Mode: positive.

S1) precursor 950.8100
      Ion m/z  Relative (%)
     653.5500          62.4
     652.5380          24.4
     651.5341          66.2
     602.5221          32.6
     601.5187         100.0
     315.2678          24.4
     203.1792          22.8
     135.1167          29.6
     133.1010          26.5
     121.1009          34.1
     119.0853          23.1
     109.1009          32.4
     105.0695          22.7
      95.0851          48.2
triacylglycerol; TG 58:7; C61H104O6; [M+NH4]+. Only the total of carbons and double bonds is known. RT 27.2 min.
Fragment ions: 653.5500 C43H73O4+; 651.5341 C43H71O4+; 601.5187 C39H69O4+; 315.2678 C22H35O+; 203.1792 C15H23+; 135.1167 C10H15+; 133.1010 C10H13+; 121.1009 C9H13+; 119.0853 C9H11+; 109.1009 C8H13+; 105.0695 C8H9+; 95.0851 C7H11+

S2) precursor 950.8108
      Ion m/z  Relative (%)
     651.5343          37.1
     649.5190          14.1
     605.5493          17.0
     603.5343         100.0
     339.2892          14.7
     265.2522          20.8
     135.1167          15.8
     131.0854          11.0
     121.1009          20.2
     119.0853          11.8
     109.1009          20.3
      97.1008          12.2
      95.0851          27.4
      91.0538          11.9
Level 3: TG 58:7 | C61H104O6 | [M+NH4]+. Only the total of carbons and double bonds is known. RT 27.6 min.
Fragment ions: 651.5343 C43H71O4+; 649.5190 C43H69O4+; 605.5493 C39H73O4+; 603.5343 C39H71O4+; 339.2892 C21H39O3+; 265.2522 C18H33O+; 135.1167 C10H15+; 131.0854 C10H11+; 121.1009 C9H13+; 119.0853 C9H11+; 109.1009 C8H13+; 97.1008 C7H13+; 95.0851 C7H11+; 91.0538 C7H7+

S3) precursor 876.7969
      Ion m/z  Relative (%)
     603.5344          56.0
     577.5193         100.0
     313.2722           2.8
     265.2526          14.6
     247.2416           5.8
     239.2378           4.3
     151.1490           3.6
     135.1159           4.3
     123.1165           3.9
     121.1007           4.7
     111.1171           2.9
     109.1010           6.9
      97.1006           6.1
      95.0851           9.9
triacylglycerol; TG 52:2; C55H102O6; [M+NH4]+. RT 27.8 min.
Fragment ions: 603.5344 C39H71O4+; 577.5193 C37H69O4+; 265.2526 C18H33O+; 247.2416 C18H31+; 135.1159 C10H15+; 121.1007 C9H13+; 109.1010 C8H13+; 97.1006 C7H13+; 95.0851 C7H11+

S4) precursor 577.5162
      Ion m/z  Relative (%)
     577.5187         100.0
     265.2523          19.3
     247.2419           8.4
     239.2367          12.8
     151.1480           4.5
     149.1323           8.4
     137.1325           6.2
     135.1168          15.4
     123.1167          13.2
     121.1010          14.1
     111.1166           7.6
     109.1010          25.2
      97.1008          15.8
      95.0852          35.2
Composition C37H69O4+; not identified further. Class: Glycerolipids. Estimated probability 1.00. RT 27.9 min.
Fragment ions: 577.5187 C37H69O4+ precursor; 265.2523 C18H33O+; 247.2419 C18H31+; 239.2367 C16H31O+; 151.1480 C11H19+; 149.1323 C11H17+; 137.1325 C10H17+; 135.1168 C10H15+; 123.1167 C9H15+; 121.1010 C9H13+; 111.1166 C8H15+; 109.1010 C8H13+; 97.1008 C7H13+; 95.0852 C7H11+

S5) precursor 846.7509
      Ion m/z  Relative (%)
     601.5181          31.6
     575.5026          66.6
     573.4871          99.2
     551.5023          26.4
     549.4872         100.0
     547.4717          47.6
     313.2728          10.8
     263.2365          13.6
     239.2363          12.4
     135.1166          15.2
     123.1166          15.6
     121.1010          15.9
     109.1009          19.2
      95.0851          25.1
triacylglycerol; TG 50:3; C53H96O6; [M+NH4]+. RT 27.1 min.
Fragment ions: 601.5181 C39H69O4+; 575.5026 C37H67O4+; 573.4871 C37H65O4+; 551.5023 C35H67O4+; 549.4872 C35H65O4+; 547.4717 C35H63O4+; 313.2728 C19H37O3+; 263.2365 C18H31O+; 239.2363 C16H31O+; 135.1166 C10H15+; 123.1166 C9H15+; 121.1010 C9H13+; 109.1009 C8H13+; 95.0851 C7H11+

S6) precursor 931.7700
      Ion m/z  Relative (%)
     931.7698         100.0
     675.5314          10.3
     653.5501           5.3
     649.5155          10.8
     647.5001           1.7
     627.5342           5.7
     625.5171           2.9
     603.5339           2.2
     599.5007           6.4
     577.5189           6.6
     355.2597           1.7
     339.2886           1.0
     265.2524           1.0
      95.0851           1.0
Ion C59H104NaO6+, likely [M+Na]+ of C59H104O6; structure open. Class: Glycerolipids. Estimated probability 0.94. RT 27.7 min.
Fragment ions: 931.7698 C59H104NaO6+ precursor; 675.5314 C43H72NaO4+; 653.5501 C43H73O4+; 647.5001 C41H68NaO4+; 627.5342 C41H71O4+; 603.5339 C39H71O4+; 577.5189 C37H69O4+; 355.2597 C22H36NaO2+; 339.2886 C21H39O3+; 265.2524 C18H33O+; 95.0851 C7H11+

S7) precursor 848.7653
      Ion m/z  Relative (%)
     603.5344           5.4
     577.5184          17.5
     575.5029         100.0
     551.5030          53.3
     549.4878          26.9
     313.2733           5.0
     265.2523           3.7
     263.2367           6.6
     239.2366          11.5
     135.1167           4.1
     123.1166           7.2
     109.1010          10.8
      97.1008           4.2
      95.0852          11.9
Lipid: TG 50:2 (C53H98O6, [M+NH4]+). RT 27.5 min.
Fragment ions: 603.5344 C39H71O4+; 577.5184 C37H69O4+; 575.5029 C37H67O4+; 551.5030 C35H67O4+; 549.4878 C35H65O4+; 313.2733 C19H37O3+; 263.2367 C18H31O+; 239.2366 C16H31O+; 135.1167 C10H15+; 123.1166 C9H15+; 109.1010 C8H13+; 97.1008 C7H13+; 95.0852 C7H11+

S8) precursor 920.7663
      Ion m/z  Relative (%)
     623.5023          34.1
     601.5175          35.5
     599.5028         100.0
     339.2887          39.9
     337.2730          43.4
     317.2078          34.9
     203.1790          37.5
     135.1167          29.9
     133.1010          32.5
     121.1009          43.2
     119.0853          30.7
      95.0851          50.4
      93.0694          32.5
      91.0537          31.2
Level 3: TG 56:8 | C59H98O6 | [M+NH4]+. Sum composition; the individual chains are not resolved. RT 26.6 min.
Fragment ions: 623.5023 C41H67O4+; 601.5175 C39H69O4+; 599.5028 C39H67O4+; 339.2887 C21H39O3+; 337.2730 C21H37O3+; 203.1790 C15H23+; 135.1167 C10H15+; 133.1010 C10H13+; 121.1009 C9H13+; 119.0853 C9H11+; 95.0851 C7H11+; 93.0694 C7H9+; 91.0537 C7H7+

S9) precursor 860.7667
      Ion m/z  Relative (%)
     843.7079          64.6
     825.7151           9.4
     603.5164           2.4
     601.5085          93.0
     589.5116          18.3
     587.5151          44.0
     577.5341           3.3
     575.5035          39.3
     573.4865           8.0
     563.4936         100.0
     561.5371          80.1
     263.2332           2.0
[M+NH4]+ of TG 51:3, C54H98O6 (rule-based lipid annotation). Sum composition; the individual chains are not resolved. RT 27.2 min.
Fragment ions: 575.5035 C37H67O4+; 573.4865 C37H65O4+

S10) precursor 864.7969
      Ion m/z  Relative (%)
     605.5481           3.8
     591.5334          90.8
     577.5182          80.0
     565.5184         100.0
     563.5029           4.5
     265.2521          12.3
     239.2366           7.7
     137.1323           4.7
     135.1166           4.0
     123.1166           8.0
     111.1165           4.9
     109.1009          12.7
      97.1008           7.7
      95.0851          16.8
[M+NH4]+ of TG 51:1, C54H102O6 (rule-based lipid annotation). Only the total of carbons and double bonds is known. RT 28.0 min.
Fragment ions: 591.5334 C38H71O4+; 577.5182 C37H69O4+; 565.5184 C36H69O4+; 563.5029 C36H67O4+; 265.2521 C18H33O+; 239.2366 C16H31O+; 137.1323 C10H17+; 135.1166 C10H15+; 123.1166 C9H15+; 111.1165 C8H15+; 109.1009 C8H13+; 97.1008 C7H13+; 95.0851 C7H11+

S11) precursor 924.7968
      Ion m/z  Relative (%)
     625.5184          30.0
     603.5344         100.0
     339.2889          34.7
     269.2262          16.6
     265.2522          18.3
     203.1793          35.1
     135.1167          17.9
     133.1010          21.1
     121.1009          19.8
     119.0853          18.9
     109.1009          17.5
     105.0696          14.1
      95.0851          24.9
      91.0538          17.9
triacylglycerol; TG 56:6; C59H102O6; [M+NH4]+. RT 27.4 min.
Fragment ions: 625.5184 C41H69O4+; 603.5344 C39H71O4+; 339.2889 C21H39O3+; 269.2262 C20H29+; 265.2522 C18H33O+; 203.1793 C15H23+; 135.1167 C10H15+; 133.1010 C10H13+; 121.1009 C9H13+; 119.0853 C9H11+; 109.1009 C8H13+; 105.0696 C8H9+; 95.0851 C7H11+; 91.0538 C7H7+

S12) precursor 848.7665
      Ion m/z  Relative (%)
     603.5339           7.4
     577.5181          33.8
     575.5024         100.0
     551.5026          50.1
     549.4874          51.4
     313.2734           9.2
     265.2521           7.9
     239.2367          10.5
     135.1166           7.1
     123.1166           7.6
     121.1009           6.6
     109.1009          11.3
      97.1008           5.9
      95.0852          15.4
Lipid: TG 50:2 (C53H98O6, [M+NH4]+). Sum composition; the individual chains are not resolved. RT 27.7 min.
Fragment ions: 603.5339 C39H71O4+; 577.5181 C37H69O4+; 575.5024 C37H67O4+; 551.5026 C35H67O4+; 549.4874 C35H65O4+; 313.2734 C19H37O3+; 265.2521 C18H33O+; 239.2367 C16H31O+; 135.1166 C10H15+; 123.1166 C9H15+; 121.1009 C9H13+; 109.1009 C8H13+; 97.1008 C7H13+; 95.0852 C7H11+

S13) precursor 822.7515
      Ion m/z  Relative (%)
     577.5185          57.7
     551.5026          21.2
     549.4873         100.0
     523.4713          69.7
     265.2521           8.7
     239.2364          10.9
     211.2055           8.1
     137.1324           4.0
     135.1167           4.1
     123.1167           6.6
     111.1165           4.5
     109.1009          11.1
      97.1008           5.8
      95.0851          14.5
triacylglycerol; TG 48:1; C51H96O6; [M+NH4]+. Only the total of carbons and double bonds is known. RT 27.4 min.
Fragment ions: 577.5185 C37H69O4+; 551.5026 C35H67O4+; 549.4873 C35H65O4+; 523.4713 C33H63O4+; 265.2521 C18H33O+; 239.2364 C16H31O+; 211.2055 C14H27O+; 137.1324 C10H17+; 135.1167 C10H15+; 123.1167 C9H15+; 111.1165 C8H15+; 109.1009 C8H13+; 97.1008 C7H13+; 95.0851 C7H11+

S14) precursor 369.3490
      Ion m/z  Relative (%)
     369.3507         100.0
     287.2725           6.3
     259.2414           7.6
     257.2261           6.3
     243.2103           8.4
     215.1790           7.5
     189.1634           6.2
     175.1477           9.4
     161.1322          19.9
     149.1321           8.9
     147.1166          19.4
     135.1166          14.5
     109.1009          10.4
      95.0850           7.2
Composition C27H45+; not identified further. Estimated probability 1.00. RT 28.0 min.
Fragment ions: 369.3507 C27H45+ precursor; 287.2725 C21H35+; 259.2414 C19H31+; 257.2261 C19H29+; 243.2103 C18H27+; 215.1790 C16H23+; 189.1634 C14H21+; 175.1477 C13H19+; 161.1322 C12H17+; 149.1321 C11H17+; 147.1166 C11H15+; 135.1166 C10H15+; 109.1009 C8H13+; 95.0850 C7H11+

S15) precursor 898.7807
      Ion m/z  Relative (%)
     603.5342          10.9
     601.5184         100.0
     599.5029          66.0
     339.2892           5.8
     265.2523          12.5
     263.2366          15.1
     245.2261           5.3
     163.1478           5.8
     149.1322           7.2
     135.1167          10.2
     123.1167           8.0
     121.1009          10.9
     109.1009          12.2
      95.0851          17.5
Lipid: TG 54:5 (C57H100O6, [M+NH4]+). RT 27.1 min.
Fragment ions: 603.5342 C39H71O4+; 601.5184 C39H69O4+; 599.5029 C39H67O4+; 339.2892 C21H39O3+; 265.2523 C18H33O+; 263.2366 C18H31O+; 245.2261 C18H29+; 163.1478 C12H19+; 149.1322 C11H17+; 135.1167 C10H15+; 123.1167 C9H15+; 121.1009 C9H13+; 109.1009 C8H13+; 95.0851 C7H11+

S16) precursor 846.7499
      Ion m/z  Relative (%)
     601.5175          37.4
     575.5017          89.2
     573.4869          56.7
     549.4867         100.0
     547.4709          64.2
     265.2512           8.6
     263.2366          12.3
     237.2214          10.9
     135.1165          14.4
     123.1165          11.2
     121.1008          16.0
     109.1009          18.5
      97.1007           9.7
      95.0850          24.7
triacylglycerol; TG 50:3; C53H96O6; [M+NH4]+. Sum composition; the individual chains are not resolved. RT 26.9 min.
Fragment ions: 601.5175 C39H69O4+; 575.5017 C37H67O4+; 573.4869 C37H65O4+; 549.4867 C35H65O4+; 547.4709 C35H63O4+; 265.2512 C18H33O+; 263.2366 C18H31O+; 237.2214 C16H29O+; 135.1165 C10H15+; 123.1165 C9H15+; 121.1008 C9H13+; 109.1009 C8H13+; 97.1007 C7H13+; 95.0850 C7H11+

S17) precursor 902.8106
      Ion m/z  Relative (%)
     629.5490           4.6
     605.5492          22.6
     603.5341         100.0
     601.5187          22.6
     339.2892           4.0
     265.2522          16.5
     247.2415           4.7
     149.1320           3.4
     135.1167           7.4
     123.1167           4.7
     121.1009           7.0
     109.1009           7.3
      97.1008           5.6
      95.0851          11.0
Lipid: TG 54:3 (C57H104O6, [M+NH4]+). RT 27.9 min.
Fragment ions: 629.5490 C41H73O4+; 605.5492 C39H73O4+; 603.5341 C39H71O4+; 601.5187 C39H69O4+; 339.2892 C21H39O3+; 265.2522 C18H33O+; 247.2415 C18H31+; 135.1167 C10H15+; 123.1167 C9H15+; 121.1009 C9H13+; 109.1009 C8H13+; 97.1008 C7H13+; 95.0851 C7H11+

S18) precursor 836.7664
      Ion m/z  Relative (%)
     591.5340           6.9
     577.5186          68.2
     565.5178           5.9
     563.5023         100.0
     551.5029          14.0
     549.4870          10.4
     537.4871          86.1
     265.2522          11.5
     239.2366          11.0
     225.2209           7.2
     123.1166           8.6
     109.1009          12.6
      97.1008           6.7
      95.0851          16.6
triacylglycerol; TG 49:1; C52H98O6; [M+NH4]+. Only the total of carbons and double bonds is known. RT 27.7 min.
Fragment ions: 591.5340 C38H71O4+; 577.5186 C37H69O4+; 565.5178 C36H69O4+; 563.5023 C36H67O4+; 551.5029 C35H67O4+; 549.4870 C35H65O4+; 537.4871 C34H65O4+; 265.2522 C18H33O+; 239.2366 C16H31O+; 225.2209 C15H29O+; 123.1166 C9H15+; 109.1009 C8H13+; 97.1008 C7H13+; 95.0851 C7H11+

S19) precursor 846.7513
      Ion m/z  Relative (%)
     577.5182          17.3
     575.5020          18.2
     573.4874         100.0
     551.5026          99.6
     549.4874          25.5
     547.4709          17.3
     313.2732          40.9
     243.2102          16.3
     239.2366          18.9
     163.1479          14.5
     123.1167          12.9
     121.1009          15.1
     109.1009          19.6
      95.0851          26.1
triacylglycerol; TG 50:3; C53H96O6; [M+NH4]+. RT 27.3 min.
Fragment ions: 577.5182 C37H69O4+; 575.5020 C37H67O4+; 573.4874 C37H65O4+; 551.5026 C35H67O4+; 549.4874 C35H65O4+; 547.4709 C35H63O4+; 313.2732 C19H37O3+; 243.2102 C18H27+; 239.2366 C16H31O+; 163.1479 C12H19+; 123.1167 C9H15+; 121.1009 C9H13+; 109.1009 C8H13+; 95.0851 C7H11+

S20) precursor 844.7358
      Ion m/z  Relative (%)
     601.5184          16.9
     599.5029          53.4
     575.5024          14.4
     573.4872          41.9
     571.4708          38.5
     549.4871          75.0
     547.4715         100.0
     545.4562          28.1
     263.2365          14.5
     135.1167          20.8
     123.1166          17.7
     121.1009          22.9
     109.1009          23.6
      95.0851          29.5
Lipid: TG 50:4 (C53H94O6, [M+NH4]+). Sum composition; the individual chains are not resolved. RT 26.6 min.
Fragment ions: 601.5184 C39H69O4+; 599.5029 C39H67O4+; 575.5024 C37H67O4+; 573.4872 C37H65O4+; 571.4708 C37H63O4+; 549.4871 C35H65O4+; 547.4715 C35H63O4+; 545.4562 C35H61O4+; 263.2365 C18H31O+; 135.1167 C10H15+; 123.1166 C9H15+; 121.1009 C9H13+; 109.1009 C8H13+; 95.0851 C7H11+

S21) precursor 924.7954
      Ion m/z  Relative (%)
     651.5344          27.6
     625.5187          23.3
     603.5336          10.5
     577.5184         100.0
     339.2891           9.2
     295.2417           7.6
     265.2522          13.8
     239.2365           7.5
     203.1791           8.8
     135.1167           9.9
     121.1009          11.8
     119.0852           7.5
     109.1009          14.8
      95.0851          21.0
Level 3: TG 56:6 | C59H102O6 | [M+NH4]+. Only the total of carbons and double bonds is known. RT 27.6 min.
Fragment ions: 651.5344 C43H71O4+; 625.5187 C41H69O4+; 603.5336 C39H71O4+; 577.5184 C37H69O4+; 339.2891 C21H39O3+; 295.2417 C22H31+; 265.2522 C18H33O+; 239.2365 C16H31O+; 203.1791 C15H23+; 135.1167 C10H15+; 121.1009 C9H13+; 119.0852 C9H11+; 109.1009 C8H13+; 95.0851 C7H11+

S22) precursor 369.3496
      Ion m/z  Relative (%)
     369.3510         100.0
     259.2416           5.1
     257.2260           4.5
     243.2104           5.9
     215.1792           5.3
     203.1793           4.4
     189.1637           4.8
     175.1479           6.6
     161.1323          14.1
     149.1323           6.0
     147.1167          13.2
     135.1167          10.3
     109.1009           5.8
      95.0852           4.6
Composition C27H45+; not identified further. Class: Steroids and steroid derivatives. Estimated probability 1.00. RT 27.8 min.
Fragment ions: 369.3510 C27H45+ precursor; 259.2416 C19H31+; 257.2260 C19H29+; 243.2104 C18H27+; 215.1792 C16H23+; 203.1793 C15H23+; 189.1637 C14H21+; 175.1479 C13H19+; 161.1323 C12H17+; 149.1323 C11H17+; 147.1167 C11H15+; 135.1167 C10H15+; 109.1009 C8H13+; 95.0852 C7H11+

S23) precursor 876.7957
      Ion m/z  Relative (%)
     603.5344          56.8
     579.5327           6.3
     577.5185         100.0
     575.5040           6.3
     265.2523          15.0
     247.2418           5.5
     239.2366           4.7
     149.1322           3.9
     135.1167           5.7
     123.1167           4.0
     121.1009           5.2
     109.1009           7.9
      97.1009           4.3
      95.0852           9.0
Level 3: TG 52:2 | C55H102O6 | [M+NH4]+. Only the total of carbons and double bonds is known. RT 28.0 min.
Fragment ions: 603.5344 C39H71O4+; 579.5327 C37H71O4+; 577.5185 C37H69O4+; 575.5040 C37H67O4+; 265.2523 C18H33O+; 247.2418 C18H31+; 239.2366 C16H31O+; 135.1167 C10H15+; 121.1009 C9H13+; 109.1009 C8H13+; 97.1009 C7H13+; 95.0852 C7H11+

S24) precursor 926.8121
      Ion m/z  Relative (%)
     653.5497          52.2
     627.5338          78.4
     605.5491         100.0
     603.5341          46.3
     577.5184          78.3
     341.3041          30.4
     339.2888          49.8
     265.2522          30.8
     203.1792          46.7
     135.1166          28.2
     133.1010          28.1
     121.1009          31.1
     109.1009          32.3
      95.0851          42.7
Level 3: TG 56:5 | C59H104O6 | [M+NH4]+. Sum composition; the individual chains are not resolved. RT 27.8 min.
Fragment ions: 653.5497 C43H73O4+; 627.5338 C41H71O4+; 605.5491 C39H73O4+; 603.5341 C39H71O4+; 577.5184 C37H69O4+; 341.3041 C21H41O3+; 339.2888 C21H39O3+; 265.2522 C18H33O+; 203.1792 C15H23+; 135.1166 C10H15+; 133.1010 C10H13+; 121.1009 C9H13+; 109.1009 C8H13+; 95.0851 C7H11+

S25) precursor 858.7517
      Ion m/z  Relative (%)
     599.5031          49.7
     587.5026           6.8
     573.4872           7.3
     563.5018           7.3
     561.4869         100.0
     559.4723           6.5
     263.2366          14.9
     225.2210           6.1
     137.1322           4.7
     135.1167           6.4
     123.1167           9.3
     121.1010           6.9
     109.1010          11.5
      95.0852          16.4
Level 3: TG 51:4 | C54H96O6 | [M+NH4]+. Sum composition; the individual chains are not resolved. RT 26.8 min.
Fragment ions: 599.5031 C39H67O4+; 587.5026 C38H67O4+; 573.4872 C37H65O4+; 563.5018 C36H67O4+; 561.4869 C36H65O4+; 559.4723 C36H63O4+; 263.2366 C18H31O+; 225.2210 C15H29O+; 137.1322 C10H17+; 135.1167 C10H15+; 123.1167 C9H15+; 121.1010 C9H13+; 109.1010 C8H13+; 95.0852 C7H11+

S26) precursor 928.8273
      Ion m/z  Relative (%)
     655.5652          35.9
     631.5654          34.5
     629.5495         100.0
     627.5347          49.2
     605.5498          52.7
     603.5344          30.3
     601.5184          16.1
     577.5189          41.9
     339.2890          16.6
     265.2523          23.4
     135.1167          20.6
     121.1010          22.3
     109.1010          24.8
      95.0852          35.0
Level 3: TG 56:4 | C59H106O6 | [M+NH4]+. Sum composition; the individual chains are not resolved. RT 28.0 min.
Fragment ions: 655.5652 C43H75O4+; 631.5654 C41H75O4+; 629.5495 C41H73O4+; 627.5347 C41H71O4+; 605.5498 C39H73O4+; 603.5344 C39H71O4+; 601.5184 C39H69O4+; 577.5189 C37H69O4+; 339.2890 C21H39O3+; 265.2523 C18H33O+; 135.1167 C10H15+; 121.1010 C9H13+; 109.1010 C8H13+; 95.0852 C7H11+

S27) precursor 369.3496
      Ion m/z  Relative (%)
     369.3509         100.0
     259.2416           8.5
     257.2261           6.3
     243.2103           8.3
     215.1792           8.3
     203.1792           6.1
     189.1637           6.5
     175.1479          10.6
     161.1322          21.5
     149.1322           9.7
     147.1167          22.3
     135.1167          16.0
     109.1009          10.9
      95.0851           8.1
Composition C27H45+; not identified further. Class: Steroids and steroid derivatives. Estimated probability 1.00. RT 27.7 min.
Fragment ions: 369.3509 C27H45+ precursor; 259.2416 C19H31+; 257.2261 C19H29+; 243.2103 C18H27+; 215.1792 C16H23+; 203.1792 C15H23+; 189.1637 C14H21+; 175.1479 C13H19+; 161.1322 C12H17+; 149.1322 C11H17+; 147.1167 C11H15+; 135.1167 C10H15+; 109.1009 C8H13+; 95.0851 C7H11+

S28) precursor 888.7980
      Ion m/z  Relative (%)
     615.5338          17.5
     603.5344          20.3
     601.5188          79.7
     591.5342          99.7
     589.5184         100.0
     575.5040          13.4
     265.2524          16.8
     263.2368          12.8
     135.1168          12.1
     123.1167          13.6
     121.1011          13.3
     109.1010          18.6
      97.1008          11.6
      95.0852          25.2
[M+NH4]+ of TG 53:3, C56H102O6 (rule-based lipid annotation). RT 27.8 min.
Fragment ions: 615.5338 C40H71O4+; 603.5344 C39H71O4+; 601.5188 C39H69O4+; 591.5342 C38H71O4+; 589.5184 C38H69O4+; 575.5040 C37H67O4+; 265.2524 C18H33O+; 263.2368 C18H31O+; 135.1168 C10H15+; 123.1167 C9H15+; 121.1011 C9H13+; 109.1010 C8H13+; 97.1008 C7H13+; 95.0852 C7H11+

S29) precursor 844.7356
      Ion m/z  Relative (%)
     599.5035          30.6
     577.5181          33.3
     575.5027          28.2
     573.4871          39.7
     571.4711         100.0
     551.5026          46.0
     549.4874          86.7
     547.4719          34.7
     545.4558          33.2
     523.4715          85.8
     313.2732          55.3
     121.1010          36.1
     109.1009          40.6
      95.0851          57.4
[M+NH4]+ of TG 50:4, C53H94O6 (rule-based lipid annotation). RT 26.8 min.
Fragment ions: 599.5035 C39H67O4+; 577.5181 C37H69O4+; 575.5027 C37H67O4+; 573.4871 C37H65O4+; 571.4711 C37H63O4+; 551.5026 C35H67O4+; 549.4874 C35H65O4+; 547.4719 C35H63O4+; 545.4558 C35H61O4+; 523.4715 C33H63O4+; 313.2732 C19H37O3+; 121.1010 C9H13+; 109.1009 C8H13+; 95.0851 C7H11+

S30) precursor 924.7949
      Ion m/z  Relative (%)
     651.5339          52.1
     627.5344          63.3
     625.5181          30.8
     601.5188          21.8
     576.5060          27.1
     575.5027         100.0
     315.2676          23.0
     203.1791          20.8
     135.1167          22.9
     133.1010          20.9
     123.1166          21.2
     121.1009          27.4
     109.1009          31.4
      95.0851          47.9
Level 3: TG 56:6 | C59H102O6 | [M+NH4]+. RT 27.2 min.
Fragment ions: 651.5339 C43H71O4+; 627.5344 C41H71O4+; 625.5181 C41H69O4+; 601.5188 C39H69O4+; 575.5027 C37H67O4+; 315.2676 C22H35O+; 203.1791 C15H23+; 135.1167 C10H15+; 133.1010 C10H13+; 123.1166 C9H15+; 121.1009 C9H13+; 109.1009 C8H13+; 95.0851 C7H11+

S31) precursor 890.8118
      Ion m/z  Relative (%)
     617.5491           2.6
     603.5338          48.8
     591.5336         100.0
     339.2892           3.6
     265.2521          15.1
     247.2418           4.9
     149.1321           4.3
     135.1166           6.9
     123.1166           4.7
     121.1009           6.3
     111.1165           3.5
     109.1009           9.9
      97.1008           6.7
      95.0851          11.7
triacylglycerol; TG 53:2; C56H104O6; [M+NH4]+. Sum composition; the individual chains are not resolved. RT 28.0 min.
Fragment ions: 603.5338 C39H71O4+; 591.5336 C38H71O4+; 265.2521 C18H33O+; 247.2418 C18H31+; 149.1321 C11H17+; 135.1166 C10H15+; 123.1166 C9H15+; 121.1009 C9H13+; 109.1009 C8H13+; 97.1008 C7H13+; 95.0851 C7H11+

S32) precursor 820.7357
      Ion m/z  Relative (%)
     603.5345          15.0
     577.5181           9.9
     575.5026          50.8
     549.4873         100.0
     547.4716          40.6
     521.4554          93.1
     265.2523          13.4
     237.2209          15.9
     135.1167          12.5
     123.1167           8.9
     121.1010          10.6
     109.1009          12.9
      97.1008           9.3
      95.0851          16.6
triacylglycerol; TG 48:2; C51H94O6; [M+NH4]+. RT 26.9 min.
Fragment ions: 603.5345 C39H71O4+; 577.5181 C37H69O4+; 575.5026 C37H67O4+; 549.4873 C35H65O4+; 547.4716 C35H63O4+; 521.4554 C33H61O4+; 265.2523 C18H33O+; 237.2209 C16H29O+; 135.1167 C10H15+; 123.1167 C9H15+; 121.1010 C9H13+; 109.1009 C8H13+; 97.1008 C7H13+; 95.0851 C7H11+

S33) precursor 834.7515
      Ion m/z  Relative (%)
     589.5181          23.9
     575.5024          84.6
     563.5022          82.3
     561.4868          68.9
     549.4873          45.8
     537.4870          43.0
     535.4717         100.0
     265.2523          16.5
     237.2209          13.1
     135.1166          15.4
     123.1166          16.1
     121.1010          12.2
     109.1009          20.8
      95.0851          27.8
triacylglycerol; TG 49:2; C52H96O6; [M+NH4]+. Only the total of carbons and double bonds is known. RT 27.2 min.
Fragment ions: 589.5181 C38H69O4+; 575.5024 C37H67O4+; 563.5022 C36H67O4+; 561.4868 C36H65O4+; 549.4873 C35H65O4+; 537.4870 C34H65O4+; 535.4717 C34H63O4+; 265.2523 C18H33O+; 237.2209 C16H29O+; 135.1166 C10H15+; 123.1166 C9H15+; 121.1010 C9H13+; 109.1009 C8H13+; 95.0851 C7H11+

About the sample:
Organism: Homo sapiens
Mass spectrometer: LTQ Velos ETD
Study design: Plasma lipidomics (LC-MS/MS) and metabolomics of patients with undiagnosed diseases and their family members, compared with a reference population of healthy individuals. Runs include blanks and NIST plasma and pooled QC samples across batches.
Preparation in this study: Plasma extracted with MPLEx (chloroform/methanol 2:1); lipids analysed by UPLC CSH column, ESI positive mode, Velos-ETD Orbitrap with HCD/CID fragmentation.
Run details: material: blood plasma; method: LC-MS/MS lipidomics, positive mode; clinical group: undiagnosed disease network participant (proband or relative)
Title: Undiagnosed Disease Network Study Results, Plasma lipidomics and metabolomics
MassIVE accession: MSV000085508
